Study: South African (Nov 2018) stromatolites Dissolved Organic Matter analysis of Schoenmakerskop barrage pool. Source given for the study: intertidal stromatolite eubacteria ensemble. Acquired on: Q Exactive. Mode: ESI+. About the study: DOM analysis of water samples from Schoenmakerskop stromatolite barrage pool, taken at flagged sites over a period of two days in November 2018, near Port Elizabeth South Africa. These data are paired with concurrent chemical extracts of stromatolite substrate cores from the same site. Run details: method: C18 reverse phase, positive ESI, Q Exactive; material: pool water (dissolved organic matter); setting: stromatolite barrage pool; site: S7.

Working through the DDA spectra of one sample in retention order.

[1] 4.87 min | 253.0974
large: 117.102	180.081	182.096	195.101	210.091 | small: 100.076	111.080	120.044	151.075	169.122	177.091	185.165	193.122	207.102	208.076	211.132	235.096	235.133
Ion C15H13N2O2+, likely [M+H]+ of C15H12N2O2; structure open.
Candidates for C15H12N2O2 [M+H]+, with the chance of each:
Oxcarbazepine, NC(=O)N1c2ccccc2CC(=O)c2ccccc21: 0.21
Carbamazepine-10,11-epoxide, NC(=O)N1c2ccccc2C2OC2c2ccccc21: 0.07
NC(=O)N1C2=CC3OC3C=C2C=Cc2ccccc21: 0.05
something else: 0.67
Assigned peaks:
m/z 210.091 C14H12NO+ (HNCO lost)
m/z 208.076 C14H10NO+ (CH3NO lost)
m/z 182.096 C13H12N+ (C2HNO2 lost)
m/z 180.081 C13H10N+ (C2H3NO2 lost)
m/z 120.044 C7H6NO+

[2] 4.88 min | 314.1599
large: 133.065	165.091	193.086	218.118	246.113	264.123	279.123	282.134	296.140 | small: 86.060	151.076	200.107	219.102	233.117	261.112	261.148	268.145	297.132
Tentative composition C15H24NO6+.
Assigned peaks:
m/z 297.132 C15H21O6+ (NH3 lost)
m/z 282.134 C14H20NO5+ (CH4O lost)
m/z 279.123 C15H19O5+ (H2O + NH3 lost)
m/z 264.123 C14H18NO4+ (CH6O2 lost)
m/z 261.112 C15H17O4+ (2 H2O + NH3 lost)
m/z 246.113 C14H16NO3+ (CH8O3 lost)
m/z 233.117 C14H17O3+ (CH7NO3 lost)
m/z 219.102 C13H15O3+ (C2H9NO3 lost)
m/z 218.118 C13H16NO2+ (C2H8O4 lost)
m/z 200.107 C13H14NO+
m/z 193.086 C11H13O3+
m/z 165.091 C10H13O2+
m/z 151.076 C9H11O2+
m/z 133.065 C9H9O+

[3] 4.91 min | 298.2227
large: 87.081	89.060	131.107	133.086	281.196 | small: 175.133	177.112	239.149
Ion C13H32NO6+, likely [M+NH4]+ of C13H28O6; structure open.
Candidates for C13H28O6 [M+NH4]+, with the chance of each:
2-[2-[2-[2-(2-propoxyethoxy)ethoxy]ethoxy]ethoxy]ethanol, CCCOCCOCCOCCOCCOCCO: 0.46
something else: 0.54
Assigned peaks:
m/z 281.196 C13H29O6+ (NH3 lost)
m/z 239.149 C10H23O6+ (C3H9N lost)
m/z 131.107 C7H15O2+
m/z 89.060 C4H9O2+
m/z 87.081 C5H11O+

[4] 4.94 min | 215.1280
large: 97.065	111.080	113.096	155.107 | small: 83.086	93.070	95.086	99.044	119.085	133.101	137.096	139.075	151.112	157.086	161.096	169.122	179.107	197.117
Ion formula C11H19O4+; adduct and structure open.
Assigned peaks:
m/z 197.117 C11H17O3+ (H2O lost)
m/z 179.107 C11H15O2+ (2 H2O lost)
m/z 169.122 C10H17O2+ (CH2O2 lost)
m/z 161.096 C11H13O+ (3 H2O lost)
m/z 157.086 C8H13O3+ (C3H6O lost)
m/z 155.107 C9H15O2+ (C2H4O2 lost)
m/z 151.112 C10H15O+ (CH2O2 + H2O lost)
m/z 139.075 C8H11O2+ (C3H8O2 lost)
m/z 137.096 C9H13O+ (C2H6O3 lost)
m/z 119.085 C9H11+ (C2H8O4 lost)
m/z 113.096 C7H13O+
m/z 111.080 C7H11O+
m/z 99.044 C5H7O2+
m/z 97.065 C6H9O+
m/z 95.086 C7H11+
m/z 93.070 C7H9+
m/z 83.086 C6H11+

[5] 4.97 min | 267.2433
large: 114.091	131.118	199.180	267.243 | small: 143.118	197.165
Ion C16H31N2O+, likely [M+H]+ of C16H30N2O; structure open.
Assigned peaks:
m/z 267.243 C16H31N2O+ precursor
m/z 199.180 C11H23N2O+ (C5H8 lost)
m/z 197.165 C11H21N2O+ (C5H10 lost)
m/z 143.118 C7H15N2O+
m/z 131.118 C6H15N2O+
m/z 114.091 C6H12NO+

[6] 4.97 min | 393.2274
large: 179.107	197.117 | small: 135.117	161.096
Ion formula C22H33O6+; adduct and structure open.
Assigned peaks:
m/z 197.117 C11H17O3+
m/z 179.107 C11H15O2+
m/z 161.096 C11H13O+
m/z 135.117 C10H15+

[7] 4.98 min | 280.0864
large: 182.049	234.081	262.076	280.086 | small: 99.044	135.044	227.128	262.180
Ion C11H14N5O2S+, likely [M+H]+ of C11H13N5O2S; structure open.
Candidates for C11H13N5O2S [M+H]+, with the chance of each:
CSc1nc(NCC=C(C)C(=O)O)c2[nH]cnc2n1 (in silico): 0.22
something else: 0.78
Assigned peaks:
m/z 280.086 C11H14N5O2S+ precursor
m/z 262.076 C11H12N5OS+ (H2O lost)
m/z 234.081 C10H12N5S+ (CH2O2 lost)
m/z 182.049 C6H8N5S+ (C5H6O2 lost)
m/z 135.044 C8H7O2+
m/z 99.044 C5H7O2+

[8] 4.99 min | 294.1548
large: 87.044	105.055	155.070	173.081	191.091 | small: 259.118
Ion formula C12H24NO7+; adduct and structure open. Likely class: Carboxylic acids and derivatives.
Assigned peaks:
m/z 259.118 C12H19O6+ (H2O + NH3 lost)
m/z 191.091 C8H15O5+
m/z 173.081 C8H13O4+
m/z 155.070 C8H11O3+
m/z 105.055 C4H9O3+
m/z 87.044 C4H7O2+

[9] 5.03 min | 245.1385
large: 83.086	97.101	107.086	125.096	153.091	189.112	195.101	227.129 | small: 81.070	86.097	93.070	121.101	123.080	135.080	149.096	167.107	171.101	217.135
Unknown.

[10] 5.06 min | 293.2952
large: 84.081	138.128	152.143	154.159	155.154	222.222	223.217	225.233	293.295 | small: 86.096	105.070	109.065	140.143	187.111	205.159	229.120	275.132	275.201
Ion formula C19H37N2+; adduct and structure open.
Assigned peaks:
m/z 293.295 C19H37N2+ precursor
m/z 225.233 C14H29N2+ (C5H8 lost)
m/z 223.217 C14H27N2+ (C5H10 lost)
m/z 222.222 C15H28N+ (C4H9N lost)
m/z 155.154 C9H19N2+
m/z 154.159 C10H20N+
m/z 152.143 C10H18N+
m/z 140.143 C9H18N+
m/z 138.128 C9H16N+
m/z 105.070 C8H9+
m/z 86.096 C5H12N+
m/z 84.081 C5H10N+

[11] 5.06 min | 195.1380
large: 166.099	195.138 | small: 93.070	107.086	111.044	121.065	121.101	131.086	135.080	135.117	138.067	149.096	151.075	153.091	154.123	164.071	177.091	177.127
Ion formula C12H19O2+; adduct and structure open.
Assigned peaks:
m/z 195.138 C12H19O2+ precursor
m/z 177.127 C12H17O+ (H2O lost)
m/z 166.099 C10H14O2+•
m/z 153.091 C9H13O2+ (C3H6 lost)
m/z 151.075 C9H11O2+ (C3H8 lost)
m/z 149.096 C10H13O+ (C2H6O lost)
m/z 138.067 C8H10O2+•
m/z 135.117 C10H15+ (C2H4O2 lost)
m/z 135.080 C9H11O+ (C3H8O lost)
m/z 131.086 C10H11+ (C2H8O2 lost)
m/z 121.065 C8H9O+ (C4H10O lost)
m/z 111.044 C6H7O2+ (C6H12 lost)
m/z 107.086 C8H11+ (C4H8O2 lost)
m/z 93.070 C7H9+

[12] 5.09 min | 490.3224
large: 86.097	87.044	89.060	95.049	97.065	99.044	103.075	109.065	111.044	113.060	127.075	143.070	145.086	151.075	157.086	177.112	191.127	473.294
Ion formula C21H48NO11+; adduct and structure open. Likely class: Organooxygen compounds.
Assigned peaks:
m/z 191.127 C9H19O4+
m/z 177.112 C8H17O4+
m/z 157.086 C8H13O3+
m/z 151.075 C9H11O2+
m/z 143.070 C7H11O3+
m/z 127.075 C7H11O2+
m/z 113.060 C6H9O2+
m/z 111.044 C6H7O2+
m/z 109.065 C7H9O+
m/z 103.075 C5H11O2+
m/z 99.044 C5H7O2+
m/z 97.065 C6H9O+
m/z 95.049 C6H7O+
m/z 89.060 C4H9O2+
m/z 87.044 C4H7O2+

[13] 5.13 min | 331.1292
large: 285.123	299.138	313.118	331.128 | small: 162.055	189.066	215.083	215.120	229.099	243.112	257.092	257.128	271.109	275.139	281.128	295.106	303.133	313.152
Ion formula C17H19N2O5+; adduct and structure open.
Assigned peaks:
m/z 331.128 C17H19N2O5+ precursor
m/z 313.118 C17H17N2O4+ (H2O lost)
m/z 303.133 C16H19N2O4+ (CO lost)
m/z 285.123 C16H17N2O3+ (CH2O2 lost)
m/z 275.139 C15H19N2O3+ (C2O2 lost)
m/z 257.128 C15H17N2O2+ (C2H2O3 lost)
m/z 257.092 C14H13N2O3+ (C3H6O2 lost)
m/z 243.112 C14H15N2O2+ (C3H4O3 lost)
m/z 189.066 C10H9N2O2+
m/z 162.055 C9H8NO2+

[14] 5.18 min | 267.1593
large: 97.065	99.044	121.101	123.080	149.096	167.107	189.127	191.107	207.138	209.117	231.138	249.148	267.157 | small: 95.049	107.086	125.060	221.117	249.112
No annotation.

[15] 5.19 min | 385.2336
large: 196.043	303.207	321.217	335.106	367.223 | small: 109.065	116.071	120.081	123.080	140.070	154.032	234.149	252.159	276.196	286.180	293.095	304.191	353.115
Ion C19H33N2O6+, likely [M+H]+ of C19H32N2O6; structure open.
Assigned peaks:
m/z 367.223 C19H31N2O5+ (H2O lost)
m/z 321.217 C18H29N2O3+ (CH2O2 + H2O lost)
m/z 304.191 C18H26NO3+ (CH7NO3 lost)
m/z 303.207 C18H27N2O2+ (CH6O4 lost)
m/z 286.180 C18H24NO2+ (CH9NO4 lost)
m/z 276.196 C17H26NO2+
m/z 252.159 C14H22NO3+
m/z 234.149 C14H20NO2+
m/z 140.070 C7H10NO2+
m/z 120.081 C8H10N+
m/z 116.071 C5H10NO2+
m/z 109.065 C7H9O+

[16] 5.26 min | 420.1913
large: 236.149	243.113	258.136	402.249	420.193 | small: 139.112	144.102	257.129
Not annotated.

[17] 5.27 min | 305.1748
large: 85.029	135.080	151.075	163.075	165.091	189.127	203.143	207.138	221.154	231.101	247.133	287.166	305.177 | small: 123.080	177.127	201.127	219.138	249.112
No confident match or formula.

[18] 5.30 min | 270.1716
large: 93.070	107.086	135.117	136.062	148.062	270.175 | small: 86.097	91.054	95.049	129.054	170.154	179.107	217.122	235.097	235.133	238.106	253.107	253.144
Ion C15H20N5+, likely [M+H]+ of C15H19N5; structure open.
Assigned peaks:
m/z 148.062 C6H6N5+
m/z 136.062 C5H6N5+
m/z 135.117 C10H15+
m/z 107.086 C8H11+
m/z 93.070 C7H9+
m/z 91.054 C7H7+
m/z 86.097 C5H12N+

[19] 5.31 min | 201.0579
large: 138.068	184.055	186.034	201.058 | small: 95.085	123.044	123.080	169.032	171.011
Ion C9H13O3S+, likely [M+H]+ of C9H12O3S; structure open.
Candidates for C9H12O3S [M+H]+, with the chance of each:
1,4-dimethoxy-2-methylsulfinylbenzene, COc1ccc(OC)c(S(C)=O)c1: 0.06
1,2-dimethoxy-4-methylsulfinylbenzene, COc1ccc(S(C)=O)cc1OC: 0.06
something else: 0.88
Assigned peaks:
m/z 201.058 C9H13O3S+ precursor
m/z 186.034 C8H10O3S+•
m/z 184.055 C9H12O2S+•
m/z 171.011 C7H7O3S+ (C2H6 lost)
m/z 169.032 C8H9O2S+ (CH4O lost)
m/z 138.068 C8H10O2+•
m/z 123.044 C7H7O2+ (C2H6OS lost)
m/z 95.085 C7H11+

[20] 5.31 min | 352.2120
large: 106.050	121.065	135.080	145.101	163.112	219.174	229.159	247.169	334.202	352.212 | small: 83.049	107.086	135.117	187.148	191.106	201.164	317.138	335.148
Ion C19H30NO5+, likely [M+H]+ of C19H29NO5; structure open.
Assigned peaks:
m/z 352.212 C19H30NO5+ precursor
m/z 334.202 C19H28NO4+ (H2O lost)
m/z 247.169 C16H23O2+
m/z 229.159 C16H21O+
m/z 219.174 C15H23O+
m/z 201.164 C15H21+
m/z 191.106 C12H15O2+
m/z 187.148 C14H19+
m/z 163.112 C11H15O+
m/z 135.117 C10H15+
m/z 135.080 C9H11O+
m/z 121.065 C8H9O+
m/z 107.086 C8H11+
m/z 106.050 C3H8NO3+
m/z 83.049 C5H7O+

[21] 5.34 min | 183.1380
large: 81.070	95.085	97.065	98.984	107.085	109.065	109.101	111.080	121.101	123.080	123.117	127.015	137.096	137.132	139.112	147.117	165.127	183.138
Ion formula C11H19O2+; adduct and structure open.
Assigned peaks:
m/z 183.138 C11H19O2+ precursor
m/z 165.127 C11H17O+ (H2O lost)
m/z 147.117 C11H15+ (2 H2O lost)
m/z 139.112 C9H15O+ (C2H4O lost)
m/z 137.132 C10H17+ (CH2O2 lost)
m/z 137.096 C9H13O+ (C2H6O lost)
m/z 123.117 C9H15+ (C2H4O2 lost)
m/z 111.080 C7H11O+ (C4H8O lost)
m/z 109.101 C8H13+ (C3H6O2 lost)
m/z 109.065 C7H9O+ (C4H10O lost)
m/z 107.085 C8H11+ (C3H8O2 lost)
m/z 97.065 C6H9O+ (C5H10O lost)
m/z 95.085 C7H11+ (C4H8O2 lost)
m/z 81.070 C6H9+

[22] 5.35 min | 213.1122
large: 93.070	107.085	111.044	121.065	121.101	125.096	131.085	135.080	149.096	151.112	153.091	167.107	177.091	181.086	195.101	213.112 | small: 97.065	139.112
Ion formula C11H17O4+; adduct and structure open.
Assigned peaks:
m/z 213.112 C11H17O4+ precursor
m/z 195.101 C11H15O3+ (H2O lost)
m/z 181.086 C10H13O3+ (CH4O lost)
m/z 177.091 C11H13O2+ (2 H2O lost)
m/z 167.107 C10H15O2+ (CH2O2 lost)
m/z 153.091 C9H13O2+ (C2H4O2 lost)
m/z 151.112 C10H15O+ (CH2O3 lost)
m/z 149.096 C10H13O+ (CH2O2 + H2O lost)
m/z 139.112 C9H15O+ (C2H2O3 lost)
m/z 135.080 C9H11O+ (C2H6O3 lost)
m/z 131.085 C10H11+ (CH6O4 lost)
m/z 125.096 C8H13O+ (C3H4O3 lost)
m/z 121.065 C8H9O+ (C3H8O3 lost)
m/z 111.044 C6H7O2+
m/z 107.085 C8H11+
m/z 97.065 C6H9O+
m/z 93.070 C7H9+

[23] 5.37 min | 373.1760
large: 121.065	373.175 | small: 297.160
Ion formula C20H25N2O5+; adduct and structure open.
Assigned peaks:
m/z 373.175 C20H25N2O5+ precursor
m/z 297.160 C18H21N2O2+ (C2H4O3 lost)
m/z 121.065 C8H9O+

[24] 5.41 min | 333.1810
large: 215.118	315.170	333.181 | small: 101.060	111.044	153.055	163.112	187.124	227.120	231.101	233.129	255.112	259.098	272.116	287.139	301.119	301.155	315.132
Best formula C18H24N2O4 as [M+H]+; not identified further.
Assigned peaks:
m/z 333.181 C18H25N2O4+ precursor
m/z 315.170 C18H23N2O3+ (H2O lost)
m/z 301.155 C17H21N2O3+ (CH4O lost)
m/z 287.139 C16H19N2O3+ (C2H6O lost)
m/z 272.116 C15H16N2O3+•
m/z 255.112 C15H15N2O2+ (C3H10O2 lost)
m/z 233.129 C13H17N2O2+
m/z 215.118 C13H15N2O+
m/z 187.124 C12H15N2+
m/z 163.112 C11H15O+
m/z 153.055 C8H9O3+
m/z 111.044 C6H7O2+
m/z 101.060 C5H9O2+

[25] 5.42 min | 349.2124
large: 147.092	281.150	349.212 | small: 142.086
Ion formula C19H29N2O4+; adduct and structure open.
Assigned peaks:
m/z 349.212 C19H29N2O4+ precursor
m/z 281.150 C14H21N2O4+ (C5H8 lost)
m/z 147.092 C9H11N2+
m/z 142.086 C7H12NO2+

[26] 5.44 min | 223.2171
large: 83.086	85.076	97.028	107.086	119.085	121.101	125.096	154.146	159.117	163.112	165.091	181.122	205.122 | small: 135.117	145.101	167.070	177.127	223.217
Ion formula C14H27N2+; adduct and structure open.
Assigned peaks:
m/z 223.217 C14H27N2+ precursor
m/z 135.117 C10H15+ (C4H12N2 lost)
m/z 119.085 C9H11+
m/z 107.086 C8H11+
m/z 85.076 C4H9N2+
m/z 83.086 C6H11+

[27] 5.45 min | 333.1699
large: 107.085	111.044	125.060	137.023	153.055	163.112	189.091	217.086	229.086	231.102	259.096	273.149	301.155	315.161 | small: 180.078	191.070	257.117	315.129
No annotation.

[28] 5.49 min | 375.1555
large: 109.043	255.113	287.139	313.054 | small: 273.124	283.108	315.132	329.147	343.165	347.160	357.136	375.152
No confident match or formula.

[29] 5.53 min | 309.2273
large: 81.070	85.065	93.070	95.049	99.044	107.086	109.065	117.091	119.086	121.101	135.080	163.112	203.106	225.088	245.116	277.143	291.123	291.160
Ion C15H33O6+, likely [M+H]+ of C15H32O6; structure open.
Assigned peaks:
m/z 163.112 C11H15O+
m/z 135.080 C9H11O+
m/z 119.086 C9H11+
m/z 117.091 C6H13O2+
m/z 109.065 C7H9O+
m/z 107.086 C8H11+
m/z 99.044 C5H7O2+
m/z 95.049 C6H7O+
m/z 93.070 C7H9+
m/z 85.065 C5H9O+
m/z 81.070 C6H9+
